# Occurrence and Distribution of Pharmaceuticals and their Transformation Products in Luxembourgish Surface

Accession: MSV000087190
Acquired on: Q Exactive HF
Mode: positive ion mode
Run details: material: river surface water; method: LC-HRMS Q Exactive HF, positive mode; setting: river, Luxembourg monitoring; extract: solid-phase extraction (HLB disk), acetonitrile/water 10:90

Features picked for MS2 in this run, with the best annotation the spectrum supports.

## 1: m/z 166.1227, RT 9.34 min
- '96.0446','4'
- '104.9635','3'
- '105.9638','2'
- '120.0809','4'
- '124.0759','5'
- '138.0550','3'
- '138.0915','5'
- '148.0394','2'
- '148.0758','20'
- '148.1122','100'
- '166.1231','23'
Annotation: The ion is C10H16NO+. Estimated probability 1.00.
Fragment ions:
- 120.0809 = C8H10N+
- 124.0759 = C7H10NO+
- 138.0915 = C8H12NO+
- 148.1122 = C10H14N+
- 166.1231 = precursor

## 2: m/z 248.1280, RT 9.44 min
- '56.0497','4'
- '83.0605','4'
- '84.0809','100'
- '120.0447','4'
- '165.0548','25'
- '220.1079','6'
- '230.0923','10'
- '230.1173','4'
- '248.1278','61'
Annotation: Tentative composition C14H18NO3+. Estimated probability 0.63.
Fragment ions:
- 84.0809 = C5H10N+
- 165.0548 = C9H9O3+
- 230.1173 = C14H16NO2+
- 248.1278 = precursor

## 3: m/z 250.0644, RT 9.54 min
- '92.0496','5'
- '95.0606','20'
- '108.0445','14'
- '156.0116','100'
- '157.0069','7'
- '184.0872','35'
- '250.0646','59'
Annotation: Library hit: Sulfapyridine; C11H11N3O2S; [M+H]+; Nc1ccc(S(=O)(=O)Nc2ccccn2)cc1. Compound class: Benzenoids > Benzene and substituted derivatives.
Fragment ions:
- 92.0496 = C6H6N+ from *c1ccc(N)cc1
- 95.0606 = C5H7N2+ from *Nc1ccccn1
- 108.0445 = C6H6NO+
- 156.0116 = C6H6NO2S+ from *S(=O)(=O)c1ccc(N)cc1
- 157.0069 = C5H5N2O2S+ from *S(=O)(=O)Nc1ccccn1
- 184.0872 = C11H10N3+
- 250.0646 = precursor

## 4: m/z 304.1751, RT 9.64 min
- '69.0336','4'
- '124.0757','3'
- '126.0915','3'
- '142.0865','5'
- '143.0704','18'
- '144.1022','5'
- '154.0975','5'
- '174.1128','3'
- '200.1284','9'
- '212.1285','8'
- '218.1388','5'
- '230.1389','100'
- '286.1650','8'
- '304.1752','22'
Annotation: Likely formula C14H25NO6 ([M+H]+, ion C14H26NO6+). Likely class: Carboxylic acids and derivatives. Estimated probability 0.98.
Fragment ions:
- 142.0865 = C7H12NO2+
- 143.0704 = C7H11O3+
- 144.1022 = C7H14NO2+
- 200.1284 = C10H18NO3+
- 212.1285 = C11H18NO3+
- 218.1388 = C10H20NO4+
- 230.1389 = C11H20NO4+
- 286.1650 = C14H24NO5+
- 304.1752 = precursor

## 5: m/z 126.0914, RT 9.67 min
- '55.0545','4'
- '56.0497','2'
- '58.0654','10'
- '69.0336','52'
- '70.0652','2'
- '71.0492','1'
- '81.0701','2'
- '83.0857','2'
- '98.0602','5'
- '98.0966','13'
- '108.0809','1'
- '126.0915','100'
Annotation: The ion is C7H12NO+. Estimated probability 1.00.
Fragment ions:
- 55.0545 = C4H7+
- 58.0654 = C3H8N+
- 69.0336 = C4H5O+
- 70.0652 = C4H8N+
- 83.0857 = C6H11+
- 98.0602 = C5H8NO+
- 98.0966 = C6H12N+
- 126.0915 = precursor

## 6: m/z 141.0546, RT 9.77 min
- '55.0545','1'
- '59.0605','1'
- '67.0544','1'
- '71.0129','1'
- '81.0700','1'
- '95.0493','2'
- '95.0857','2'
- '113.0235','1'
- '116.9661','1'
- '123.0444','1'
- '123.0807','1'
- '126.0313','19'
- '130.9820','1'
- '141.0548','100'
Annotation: Likely formula C7H8O3 ([M+H]+, ion C7H9O3+). Likely class: Pyrans. Estimated probability 0.98.
Fragment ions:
- 55.0545 = C4H7+
- 67.0544 = C5H7+
- 71.0129 = C3H3O2+
- 95.0493 = C6H7O+
- 123.0444 = C7H7O2+
- 126.0313 = C6H6O3+•
- 141.0548 = precursor
Ranked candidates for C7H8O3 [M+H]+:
- Ethyl maltol, CCc1occc(=O)c1O 0.38
- 3-ethyl-5-hydroxypyran-4-one, CCc1cocc(O)c1=O 0.09
- 2,6-dihydroxy-4-methylcyclohexa-2,5-dien-1-one, CC1C=C(O)C(=O)C(O)=C1 0.05
- 3-Methoxycatechol, COc1cccc(O)c1O 0.04
- not listed 0.44

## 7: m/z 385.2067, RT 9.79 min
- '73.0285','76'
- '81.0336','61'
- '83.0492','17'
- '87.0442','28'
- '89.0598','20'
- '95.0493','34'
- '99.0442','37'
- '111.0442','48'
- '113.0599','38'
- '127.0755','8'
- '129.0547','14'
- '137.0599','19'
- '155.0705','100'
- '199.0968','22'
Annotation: Likely formula C16H32O10 ([M+H]+, ion C16H33O10+). Estimated probability 0.93.
Fragment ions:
- 73.0285 = C3H5O2+
- 81.0336 = C5H5O+
- 83.0492 = C5H7O+
- 87.0442 = C4H7O2+
- 89.0598 = C4H9O2+
- 95.0493 = C6H7O+
- 99.0442 = C5H7O2+
- 111.0442 = C6H7O2+
- 113.0599 = C6H9O2+
- 127.0755 = C7H11O2+
- 129.0547 = C6H9O3+
- 137.0599 = C8H9O2+
- 155.0705 = C8H11O3+
- 199.0968 = C10H15O4+

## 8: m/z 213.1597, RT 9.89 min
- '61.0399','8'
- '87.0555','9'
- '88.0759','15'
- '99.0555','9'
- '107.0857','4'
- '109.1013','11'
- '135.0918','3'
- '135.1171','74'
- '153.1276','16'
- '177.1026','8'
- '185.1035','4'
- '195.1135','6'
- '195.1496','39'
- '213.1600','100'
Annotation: The ion is C11H21N2O2+. Estimated probability 0.99.
Fragment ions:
- 87.0555 = C3H7N2O+
- 88.0759 = C4H10NO+
- 99.0555 = C4H7N2O+
- 107.0857 = C8H11+
- 109.1013 = C8H13+
- 135.0918 = C8H11N2+
- 135.1171 = C10H15+
- 153.1276 = C10H17O+
- 195.1496 = C11H19N2O+
- 213.1600 = precursor

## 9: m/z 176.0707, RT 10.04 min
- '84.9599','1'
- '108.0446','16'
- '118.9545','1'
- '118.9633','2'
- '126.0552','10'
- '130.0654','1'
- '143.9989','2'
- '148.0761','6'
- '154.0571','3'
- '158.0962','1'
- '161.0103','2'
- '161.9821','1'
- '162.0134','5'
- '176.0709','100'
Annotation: The ion is C10H10NO2+. Estimated probability 0.99.
Fragment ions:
- 108.0446 = C6H6NO+
- 126.0552 = C6H8NO2+
- 130.0654 = C9H8N+
- 148.0761 = C9H10NO+
- 176.0709 = precursor

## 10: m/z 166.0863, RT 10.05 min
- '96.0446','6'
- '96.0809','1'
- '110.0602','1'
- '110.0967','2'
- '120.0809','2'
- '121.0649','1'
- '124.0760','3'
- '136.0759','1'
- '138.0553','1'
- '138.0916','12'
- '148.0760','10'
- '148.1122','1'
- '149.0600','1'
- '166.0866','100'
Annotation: The ion is C9H12NO2+. Estimated probability 0.99.
Fragment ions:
- 96.0446 = C5H6NO+
- 96.0809 = C6H10N+
- 110.0602 = C6H8NO+
- 110.0967 = C7H12N+
- 120.0809 = C8H10N+
- 121.0649 = C8H9O+
- 124.0760 = C7H10NO+
- 136.0759 = C8H10NO+
- 138.0553 = C7H8NO2+
- 138.0916 = C8H12NO+
- 148.0760 = C9H10NO+
- 149.0600 = C9H9O2+
- 166.0866 = precursor

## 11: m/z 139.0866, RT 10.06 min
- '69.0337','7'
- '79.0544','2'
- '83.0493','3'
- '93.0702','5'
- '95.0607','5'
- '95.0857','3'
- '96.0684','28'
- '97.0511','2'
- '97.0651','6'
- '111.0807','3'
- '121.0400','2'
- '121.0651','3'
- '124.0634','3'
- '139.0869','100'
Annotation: The ion is C7H11N2O+. Estimated probability 1.00.
Fragment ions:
- 69.0337 = C4H5O+
- 79.0544 = C6H7+
- 83.0493 = C5H7O+
- 95.0607 = C5H7N2+
- 97.0651 = C6H9O+
- 139.0869 = precursor

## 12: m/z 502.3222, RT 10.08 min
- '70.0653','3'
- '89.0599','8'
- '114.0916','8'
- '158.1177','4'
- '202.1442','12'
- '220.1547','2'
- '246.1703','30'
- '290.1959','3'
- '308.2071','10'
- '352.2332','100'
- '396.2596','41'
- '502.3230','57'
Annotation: Likely formula C22H47NO11 ([M+H]+, ion C22H48NO11+). Likely class: Benzene and substituted derivatives. Estimated probability 0.96.
Fragment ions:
- 89.0599 = C4H9O2+
- 114.0916 = C6H12NO+
- 202.1442 = C10H20NO3+
- 246.1703 = C12H24NO4+
- 308.2071 = C14H30NO6+
- 352.2332 = C16H34NO7+
- 396.2596 = C18H38NO8+
- 502.3230 = precursor
Ranked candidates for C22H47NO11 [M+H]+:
- OCCOCCOCCOCCN(CCOCCOCCO)CCOCCOCCOCCO (in silico) 0.16
- OCCOCCOCCOCCOCCNCCOCCOCCOCCOCCOCCO 0.04
- not listed 0.80

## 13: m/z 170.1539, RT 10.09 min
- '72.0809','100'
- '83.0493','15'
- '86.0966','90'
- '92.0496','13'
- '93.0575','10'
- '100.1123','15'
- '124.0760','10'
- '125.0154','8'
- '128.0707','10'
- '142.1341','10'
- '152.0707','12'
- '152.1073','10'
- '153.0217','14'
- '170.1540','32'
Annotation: The ion is C10H20NO+. Estimated probability 1.00.
Fragment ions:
- 72.0809 = C4H10N+
- 83.0493 = C5H7O+
- 86.0966 = C5H12N+
- 100.1123 = C6H14N+
- 170.1540 = precursor
Ranked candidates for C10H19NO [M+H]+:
- CC=C(C)C(=O)NCC(C)CC (in silico) 0.05
- 3-methyl-N-(3-methylbutyl)but-2-enamide, CC(C)=CC(=O)NCCC(C)C 0.04
- CCC(C)CNC(=O)C=C(C)C (in silico) 0.04
- not listed 0.87

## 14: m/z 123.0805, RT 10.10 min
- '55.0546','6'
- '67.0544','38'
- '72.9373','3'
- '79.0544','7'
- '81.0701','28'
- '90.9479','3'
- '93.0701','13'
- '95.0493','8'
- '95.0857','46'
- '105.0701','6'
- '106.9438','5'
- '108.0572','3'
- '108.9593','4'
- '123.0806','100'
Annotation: Likely formula C8H10O ([M+H]+, ion C8H11O+). Likely class: Phenols. Estimated probability 0.96.
Fragment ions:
- 55.0546 = C4H7+
- 67.0544 = C5H7+
- 79.0544 = C6H7+
- 81.0701 = C6H9+
- 93.0701 = C7H9+
- 95.0493 = C6H7O+
- 95.0857 = C7H11+
- 105.0701 = C8H9+
- 123.0806 = precursor
Ranked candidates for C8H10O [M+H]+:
- 3,4-Xylenol, Cc1ccc(O)cc1C 0.06
- 2-Methylbenzyl alcohol, Cc1ccccc1CO 0.04
- 2,4-dimethylphenol, Cc1ccc(O)c(C)c1 0.04
- 4-Ethylphenol, CCc1ccc(O)cc1 0.04
- 2,6-Xylenol, Cc1cccc(C)c1O 0.04
- not listed 0.78

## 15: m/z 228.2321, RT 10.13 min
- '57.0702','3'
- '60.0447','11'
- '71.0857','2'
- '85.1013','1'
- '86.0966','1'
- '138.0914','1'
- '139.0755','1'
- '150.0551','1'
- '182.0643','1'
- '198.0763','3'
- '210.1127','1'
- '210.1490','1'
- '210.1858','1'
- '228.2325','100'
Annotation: Likely formula C14H29NO ([M+H]+, ion C14H30NO+). Estimated probability 0.92.
Fragment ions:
- 57.0702 = C4H9+
- 60.0447 = C2H6NO+
- 71.0857 = C5H11+
- 85.1013 = C6H13+
- 86.0966 = C5H12N+
- 228.2325 = precursor
Ranked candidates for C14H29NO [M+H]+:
- N-dodecylacetamide, CCCCCCCCCCCCNC(C)=O 0.52
- not listed 0.48

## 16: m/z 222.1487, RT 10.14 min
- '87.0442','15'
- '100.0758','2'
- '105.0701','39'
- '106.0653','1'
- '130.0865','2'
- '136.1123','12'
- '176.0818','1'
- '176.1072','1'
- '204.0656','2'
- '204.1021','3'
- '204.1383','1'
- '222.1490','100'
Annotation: The ion is C13H20NO2+. Likely class: Benzene and substituted derivatives. Estimated probability 1.00.
Fragment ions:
- 87.0442 = C4H7O2+
- 100.0758 = C5H10NO+
- 105.0701 = C8H9+
- 130.0865 = C6H12NO2+
- 136.1123 = C9H14N+
- 222.1490 = precursor

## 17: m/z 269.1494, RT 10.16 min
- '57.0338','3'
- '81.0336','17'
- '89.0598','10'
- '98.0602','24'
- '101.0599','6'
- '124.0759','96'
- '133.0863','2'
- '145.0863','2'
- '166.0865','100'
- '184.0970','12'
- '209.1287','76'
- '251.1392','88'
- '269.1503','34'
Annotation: Likely formula C13H20N2O4 ([M+H]+, ion C13H21N2O4+). Estimated probability 0.78.
Fragment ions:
- 81.0336 = C5H5O+
- 89.0598 = C4H9O2+
- 98.0602 = C5H8NO+
- 101.0599 = C5H9O2+
- 124.0759 = C7H10NO+
- 166.0865 = C9H12NO2+
- 184.0970 = C9H14NO3+
- 209.1287 = C11H17N2O2+
- 251.1392 = C13H19N2O3+
- 269.1503 = precursor
Ranked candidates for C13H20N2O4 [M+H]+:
- O=C(O)CC(CCN1CCCC1=O)N1CCCC1=O (in silico) 0.15
- not listed 0.85

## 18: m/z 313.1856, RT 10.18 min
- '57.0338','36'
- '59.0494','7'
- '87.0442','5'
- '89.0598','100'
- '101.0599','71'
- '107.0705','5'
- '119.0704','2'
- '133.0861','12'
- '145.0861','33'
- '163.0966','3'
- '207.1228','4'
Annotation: Likely formula C13H28O8 ([M+H]+, ion C13H29O8+). Likely class: Glycerolipids. Estimated probability 1.00.
Fragment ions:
- 57.0338 = C3H5O+
- 59.0494 = C3H7O+
- 87.0442 = C4H7O2+
- 89.0598 = C4H9O2+
- 101.0599 = C5H9O2+
- 107.0705 = C4H11O3+
- 133.0861 = C6H13O3+
- 145.0861 = C7H13O3+
Ranked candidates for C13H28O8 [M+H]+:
- OCCOCCOCCOCC(O)COCCOCCO (in silico) 0.13
- OCCOCCOCCOCC(CO)OCCOCCO 0.08
- OCCOCCOCC(COCCO)OCCOCCO 0.04
- pentaerythritol ethoxylate (3/4 EO/OH), OCCOCC(COCCO)(COCCO)COCCO 0.03
- not listed 0.72

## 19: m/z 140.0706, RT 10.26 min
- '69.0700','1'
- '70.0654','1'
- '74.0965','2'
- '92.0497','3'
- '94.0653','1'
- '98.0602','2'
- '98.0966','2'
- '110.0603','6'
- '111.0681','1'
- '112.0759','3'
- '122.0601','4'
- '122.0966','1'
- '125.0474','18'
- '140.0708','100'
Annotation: Likely formula C7H9NO2 ([M+H]+, ion C7H10NO2+). Estimated probability 0.94.
Fragment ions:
- 69.0700 = C5H9+
- 70.0654 = C4H8N+
- 92.0497 = C6H6N+
- 94.0653 = C6H8N+
- 98.0602 = C5H8NO+
- 110.0603 = C6H8NO+
- 112.0759 = C6H10NO+
- 122.0601 = C7H8NO+
- 125.0474 = C6H7NO2+•
- 140.0708 = precursor

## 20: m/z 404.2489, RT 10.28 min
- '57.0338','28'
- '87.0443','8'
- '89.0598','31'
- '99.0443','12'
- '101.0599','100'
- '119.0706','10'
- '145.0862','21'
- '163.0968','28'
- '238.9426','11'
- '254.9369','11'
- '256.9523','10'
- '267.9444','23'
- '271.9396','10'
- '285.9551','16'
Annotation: Likely formula C16H34O10 ([M+NH4]+, ion C16H38NO10+). Estimated probability 0.97.
Fragment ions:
- 57.0338 = C3H5O+
- 87.0443 = C4H7O2+
- 89.0598 = C4H9O2+
- 99.0443 = C5H7O2+
- 101.0599 = C5H9O2+
- 119.0706 = C5H11O3+
- 145.0862 = C7H13O3+
- 163.0968 = C7H15O4+
Ranked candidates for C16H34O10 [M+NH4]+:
- OCCOCC(COCCOCC(COCCO)OCCO)OCCO 0.14
- OCCOCCOCC(O)COCCOCC(O)COCCOCCO (in silico) 0.06
- OCCOCC(COCCO)OCCOC(COCCO)COCCO (in silico) 0.05
- not listed 0.75

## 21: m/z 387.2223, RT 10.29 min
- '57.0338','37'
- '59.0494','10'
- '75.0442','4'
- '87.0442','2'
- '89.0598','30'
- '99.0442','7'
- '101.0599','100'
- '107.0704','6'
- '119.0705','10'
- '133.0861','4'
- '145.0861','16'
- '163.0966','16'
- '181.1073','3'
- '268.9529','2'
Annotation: Likely formula C16H34O10 ([M+H]+, ion C16H35O10+). Estimated probability 0.95.
Fragment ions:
- 57.0338 = C3H5O+
- 59.0494 = C3H7O+
- 89.0598 = C4H9O2+
- 99.0442 = C5H7O2+
- 101.0599 = C5H9O2+
- 107.0704 = C4H11O3+
- 119.0705 = C5H11O3+
- 145.0861 = C7H13O3+
- 163.0966 = C7H15O4+
Ranked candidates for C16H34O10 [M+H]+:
- OCCOCCOCC(O)COCCOCC(O)COCCOCCO (in silico) 0.11
- OCCOCC(COCCOCC(COCCO)OCCO)OCCO 0.05
- not listed 0.84

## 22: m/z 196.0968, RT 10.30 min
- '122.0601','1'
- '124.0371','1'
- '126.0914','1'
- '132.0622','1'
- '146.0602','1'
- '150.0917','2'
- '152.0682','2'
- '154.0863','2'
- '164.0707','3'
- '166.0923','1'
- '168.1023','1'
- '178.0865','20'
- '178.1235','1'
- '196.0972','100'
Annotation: The ion is C10H14NO3+. Estimated probability 1.00.
Fragment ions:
- 122.0601 = C7H8NO+
- 126.0914 = C7H12NO+
- 146.0602 = C9H8NO+
- 150.0917 = C9H12NO+
- 154.0863 = C8H12NO2+
- 164.0707 = C9H10NO2+
- 168.1023 = C9H14NO2+
- 178.0865 = C10H12NO2+
- 196.0972 = precursor

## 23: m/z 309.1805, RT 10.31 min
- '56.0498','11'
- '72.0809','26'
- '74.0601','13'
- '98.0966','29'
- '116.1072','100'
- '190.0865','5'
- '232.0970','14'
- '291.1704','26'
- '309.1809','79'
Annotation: Neutral formula C16H24N2O4 ([M+H]+); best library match Diacetolol, SMILES CC(=O)Nc1ccc(OCC(O)CNC(C)C)c(C(C)=O)c1.
Fragment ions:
- 56.0498 = C3H6N+
- 72.0809 = C4H10N+ from *CNC(C)C
- 74.0601 = C3H8NO+
- 98.0966 = C6H12N+
- 116.1072 = C6H14NO+ from *CC(O)CNC(C)C
- 190.0865 = C11H12NO2+
- 232.0970 = C13H14NO3+
- 291.1704 = C16H23N2O3+
- 309.1809 = precursor

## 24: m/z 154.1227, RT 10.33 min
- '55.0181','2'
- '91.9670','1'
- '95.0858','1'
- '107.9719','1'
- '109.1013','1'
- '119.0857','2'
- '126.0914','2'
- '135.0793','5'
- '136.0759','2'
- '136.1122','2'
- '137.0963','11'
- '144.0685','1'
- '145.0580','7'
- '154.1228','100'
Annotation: The ion is C9H16NO+. Estimated probability 1.00.
Fragment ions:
- 55.0181 = C3H3O+
- 95.0858 = C7H11+
- 109.1013 = C8H13+
- 119.0857 = C9H11+
- 126.0914 = C7H12NO+
- 136.1122 = C9H14N+
- 137.0963 = C9H13O+
- 154.1228 = precursor

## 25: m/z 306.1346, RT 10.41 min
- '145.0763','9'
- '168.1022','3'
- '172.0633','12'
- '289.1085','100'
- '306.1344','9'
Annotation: Likely formula C17H15N5O ([M+H]+, ion C17H16N5O+). Likely class: Benzimidazoles. Estimated probability 0.95.
Fragment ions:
- 145.0763 = C9H9N2+
- 172.0633 = C10H8N2O+•
- 289.1085 = C17H13N4O+
- 306.1344 = precursor

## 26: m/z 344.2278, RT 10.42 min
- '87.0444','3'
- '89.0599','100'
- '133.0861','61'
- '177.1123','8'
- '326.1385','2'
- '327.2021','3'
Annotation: heptaethylene glycol, OCCOCCOCCOCCOCCOCCOCCO or a close isomer (C14H30O8, [M+NH4]+). Likely class: Organooxygen compounds. Estimated probability 0.97.
Fragment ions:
- 89.0599 = C4H9O2+
- 133.0861 = C6H13O3+
- 177.1123 = C8H17O4+
Ranked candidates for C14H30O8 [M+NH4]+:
- heptaethylene glycol, OCCOCCOCCOCCOCCOCCOCCO 0.47
- not listed 0.53

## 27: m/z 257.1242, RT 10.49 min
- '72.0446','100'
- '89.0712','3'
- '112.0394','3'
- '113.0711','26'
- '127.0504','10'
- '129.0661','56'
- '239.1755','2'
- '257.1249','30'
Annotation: The ion is C10H17N4O4+. Estimated probability 0.99.
Fragment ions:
- 72.0446 = C3H6NO+
- 113.0711 = C5H9N2O+
- 127.0504 = C5H7N2O2+
- 129.0661 = C5H9N2O2+
- 257.1249 = precursor

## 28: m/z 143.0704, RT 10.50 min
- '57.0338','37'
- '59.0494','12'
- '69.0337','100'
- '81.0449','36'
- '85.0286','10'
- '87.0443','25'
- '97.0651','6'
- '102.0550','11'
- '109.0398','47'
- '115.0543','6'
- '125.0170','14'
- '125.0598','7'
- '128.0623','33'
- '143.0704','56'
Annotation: The ion is C7H11O3+. Estimated probability 0.97.
Fragment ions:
- 57.0338 = C3H5O+
- 59.0494 = C3H7O+
- 69.0337 = C4H5O+
- 85.0286 = C4H5O2+
- 87.0443 = C4H7O2+
- 97.0651 = C6H9O+
- 125.0598 = C7H9O2+
- 143.0704 = precursor
Ranked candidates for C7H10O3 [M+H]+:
- Glycidyl methacrylate, C=C(C)C(=O)OCC1CO1 0.15
- 4-hydroxybut-2-ynyl propanoate, CCC(=O)OCC#CCO 0.03
- not listed 0.82

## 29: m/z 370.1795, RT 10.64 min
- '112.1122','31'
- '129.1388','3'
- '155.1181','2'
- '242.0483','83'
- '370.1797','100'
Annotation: [M+H]+ of C17H27N3O4S: Amisulpride, CCN1CCCC1CNC(=O)c1cc(S(=O)(=O)CC)c(N)cc1OC. Likely class: Benzene and substituted derivatives. Estimated probability 0.97.
Fragment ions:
- 112.1122 = C7H14N+ from *CC1CCCN1CC
- 242.0483 = C10H12NO4S+ from *C(=O)c1cc(S(=O)(=O)CC)c(N)cc1OC
- 370.1797 = precursor
Ranked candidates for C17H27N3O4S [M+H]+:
- Amisulpride, CCN1CCCC1CNC(=O)c1cc(S(=O)(=O)CC)c(N)cc1OC 0.97
- not listed 0.03

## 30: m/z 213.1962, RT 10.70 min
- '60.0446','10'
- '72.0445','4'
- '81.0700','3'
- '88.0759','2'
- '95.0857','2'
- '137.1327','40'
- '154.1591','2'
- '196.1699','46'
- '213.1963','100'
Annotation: The ion is C12H25N2O+. Estimated probability 0.99.
Fragment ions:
- 60.0446 = C2H6NO+
- 72.0445 = C3H6NO+
- 81.0700 = C6H9+
- 88.0759 = C4H10NO+
- 137.1327 = C10H17+
- 196.1699 = C12H22NO+
- 213.1963 = precursor

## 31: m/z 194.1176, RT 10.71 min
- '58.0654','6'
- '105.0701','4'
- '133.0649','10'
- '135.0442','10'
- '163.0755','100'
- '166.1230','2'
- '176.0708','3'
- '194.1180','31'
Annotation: Level 2: 3,4-Methylenedioxy-N-methylamphetamine (MDMA) | C11H15NO2 | [M+H]+ | CNC(C)Cc1ccc2c(c1)OCO2 The spectrum does not separate it from CCC(=O)NCCc1ccc(O)cc1. Compound class: Organoheterocyclic compounds / Benzodioxoles.
Fragment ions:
- 58.0654 = C3H8N+
- 105.0701 = C8H9+
- 133.0649 = C9H9O+
- 135.0442 = C8H7O2+
- 163.0755 = C10H11O2+
- 194.1180 = precursor

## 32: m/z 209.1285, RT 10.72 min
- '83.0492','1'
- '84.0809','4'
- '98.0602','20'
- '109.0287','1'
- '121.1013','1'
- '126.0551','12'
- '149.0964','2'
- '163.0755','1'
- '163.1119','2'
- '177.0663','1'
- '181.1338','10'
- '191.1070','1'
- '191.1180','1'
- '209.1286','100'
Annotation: The ion is C11H17N2O2+. Estimated probability 0.93.
Fragment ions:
- 83.0492 = C5H7O+
- 84.0809 = C5H10N+
- 98.0602 = C5H8NO+
- 109.0287 = C6H5O2+
- 121.1013 = C9H13+
- 126.0551 = C6H8NO2+
- 149.0964 = C10H13O+
- 163.0755 = C10H11O2+
- 181.1338 = C10H17N2O+
- 191.1180 = C11H15N2O+
- 209.1286 = precursor

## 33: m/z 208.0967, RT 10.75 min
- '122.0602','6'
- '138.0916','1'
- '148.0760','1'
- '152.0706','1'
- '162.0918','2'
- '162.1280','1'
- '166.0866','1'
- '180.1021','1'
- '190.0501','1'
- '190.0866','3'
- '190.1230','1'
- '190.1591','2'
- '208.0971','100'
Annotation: Likely formula C11H13NO3 ([M+H]+, ion C11H14NO3+). Estimated probability 0.75.
Fragment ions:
- 122.0602 = C7H8NO+
- 138.0916 = C8H12NO+
- 148.0760 = C9H10NO+
- 152.0706 = C8H10NO2+
- 162.0918 = C10H12NO+
- 166.0866 = C9H12NO2+
- 180.1021 = C10H14NO2+
- 190.0866 = C11H12NO2+
- 208.0971 = precursor
